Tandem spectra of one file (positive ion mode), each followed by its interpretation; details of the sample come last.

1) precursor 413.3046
very strong: 413.3064 [C27H41O3+ precursor] / 227.1779 [C17H23+] / 159.1161 [C12H15+] | strong: 147.1161 [C11H15+] / 199.1447 / 171.1157 [C13H15+] / 305.2096 [C19H29O3+] / 119.0846 [C9H11+] / 145.1010 [C11H13+] / 213.1638 [C16H21+]
Composition C27H41O3+; not identified further. RT 7.2 min.

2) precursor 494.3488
very strong: 458.3253 [C28H44NO4+ (2 H2O lost)] / 339.2682 / 120.0661 [C4H10NO3+] / 321.2590 [C17H37O5+] | strong: 397.2731 / 297.2575 [C22H33+] / 340.2747 / 459.3320 / 161.1324 [C12H17+] / 135.1161 [C10H15+]
[M+H]+ of C28H47NO6. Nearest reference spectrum Thr-DCA, CC(O)C(NC(=O)CCC(C)C1CCC2C3CCC4CC(O)CCC4(C)C3CC(O)C12C)C(=O)O; the fit is partial, so an isomer is as likely. Could also be Thr-HDCA (CC(O)C(NC(=O)CCC(C)C1CCC2C3CC(O)C4CC(O)CCC4(C)C3CCC12C)C(=O)O). RT 7.3 min.

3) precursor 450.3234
very strong: 414.3016 [C26H40NO3+ (2 H2O lost)] / 339.2685 [C24H35O+] | strong: 321.2589 / 213.1641 [C16H21+] / 161.1330 [C12H17+] / 159.1174 [C12H15+] / 215.1797 [C16H23+] / 147.1169 [C11H15+] / 211.1488 [C16H19+] / 107.0857 [C8H11+]
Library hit: glycodeoxycholic acid; C26H43NO5; [M+H]+; CC(CCC(=O)NCC(=O)O)C1CCC2C3CCC4CC(O)CCC4(C)C3CC(O)C12C. RT 7.4 min.

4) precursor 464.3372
very strong: 428.3161 [C27H42NO3+ (2 H2O lost)] | strong: 339.2682 [C24H35O+] / 321.2585 / 172.0965 [C8H14NO3+] / 429.3182 | medium: 215.1794 [C16H23+] / 173.1316 [C13H17+] / 147.1164 [C11H15+] / 229.1946 [C17H25+] / 187.1493 [C14H19+]
Ala-DCA, CC(NC(=O)CCC(C)C1CCC2C3CCC4CC(O)CCC4(C)C3CC(O)C12C)C(=O)O or a close isomer (C27H45NO5, [M+H]+). RT 7.4 min.

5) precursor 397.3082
very strong: 357.2761 [C24H37O2+ (C3H4 lost)] / 149.1313 [C11H17+] / 397.3109 [C27H41O2+ precursor] | strong: 147.1151 [C11H15+] / 119.0837 [C9H11+] / 135.1159 [C10H15+] / 107.0846 [C8H11+] / 175.1471 [C13H19+] / 95.0845 [C7H11+] / 358.2791
Composition C27H41O2+; not identified further. Class: Steroids and steroid derivatives. RT 8.4 min.

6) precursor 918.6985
very strong: 415.3188 [C27H43O3+] / 397.3066 [C27H41O2+] / 468.3646 | strong: 416.3208 / 398.3096 / 133.0851 / 177.1111 / 102.0671 / 124.0801 | medium: 469.3700
Composition C54H96NO10+; not identified further. Another ion of the same compound would help confirm this. RT 8.5 min.

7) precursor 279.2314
very strong: 109.1006 [C8H13+] / 95.0847 [C7H11+] | strong: 123.1157 [C9H15+] / 107.0857 [C8H11+] / 147.1142 / 93.0694 [C7H9+] / 105.0698 [C8H9+] | medium: 121.0989 [C9H13+] / 137.1320 [C10H17+] / 145.0989 [C11H13+]
Composition C18H31O2+; not identified further. RT 9.0 min.

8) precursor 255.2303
very strong: 121.1001 [C9H13+] / 135.1175 [C10H15+] / 107.0845 [C8H11+] / 149.1321 / 95.0845 [C7H11+] / 93.0693 [C7H9+] | strong: 177.1613 [C13H21+ (C3H10O2 lost)] / 111.0798 [C7H11O+] / 163.1460 / 91.0542 [C7H7+]
Composition C16H31O2+; not identified further. RT 9.1 min.

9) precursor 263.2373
very strong: 245.2260 [C18H29+ (H2O lost)] / 105.0709 [C8H9+] / 109.1011 [C8H13+] / 133.0990 [C10H13+] / 263.2375 [C18H31O+ precursor] / 147.1163 [C11H15+] / 95.0862 [C7H11+] / 107.0854 [C8H11+] | strong: 121.1016 [C9H13+] / 135.1162 [C10H15+]
Ion formula probably C18H31O+. RT 9.6 min.

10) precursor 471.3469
very strong: 471.3469 [C30H47O4+ precursor] | strong: 235.1699 [C15H23O2+] | medium: 189.1644 [C14H21+] / 317.2112 [C20H29O3+] / 217.1576 [C15H21O+] / 263.1646 [C16H23O3+] / 107.0853 [C8H11+] / 135.1162 [C10H15+] / 161.0970 / 318.2119
Tentative: enoxolone (C30H46O4, [M+H]+), CC1(C)C(O)CCC2(C)C1CCC1(C)C2C(=O)C=C2C3CC(C)(C(=O)O)CCC3(C)CCC21C, or a close isomer. Ambiguous: CC1(C(=O)O)CCC2(C)CCC3(C)C(=C2C1)CC(=O)C1C2(C)CCC(O)C(C)(C)C2CCC13C fits too. RT 9.8 min.

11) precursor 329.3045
very strong: 135.1165 [C10H15+] / 149.1320 [C11H17+] / 121.1001 [C9H13+] / 107.0856 [C8H11+] / 327.2253 / 109.1013 [C8H13+] / 163.1498 | strong: 265.2523 [C18H33O+ (C2H8O2 lost)] / 247.2425 [C18H31+ (C2H10O3 lost)] / 111.1161 [C8H15+]
C20H41O3+; most likely C20H40O3 as [M+H]+. No structure assigned. Class: Fatty Acyls. RT 12.4 min.
Chance of each structure for C20H40O3 [M+H]+: ethyl 18-hydroxyoctadecanoate, CCOC(=O)CCCCCCCCCCCCCCCCCO (0.08); ethyl 12-hydroxyoctadecanoate, CCCCCCC(O)CCCCCCCCCCC(=O)OCC (0.06); ethyl 10-hydroxyoctadecanoate, CCCCCCCCC(O)CCCCCCCCC(=O)OCC (0.04); not listed (0.82)

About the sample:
Listed for the study as a whole: Homo sapiens, Rattus norvegicus
MS platform: maXis
Preparation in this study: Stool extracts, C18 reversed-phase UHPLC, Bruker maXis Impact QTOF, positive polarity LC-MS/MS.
Material: stool
Method: C18 RP-UHPLC, positive mode, Bruker maXis Impact
Study: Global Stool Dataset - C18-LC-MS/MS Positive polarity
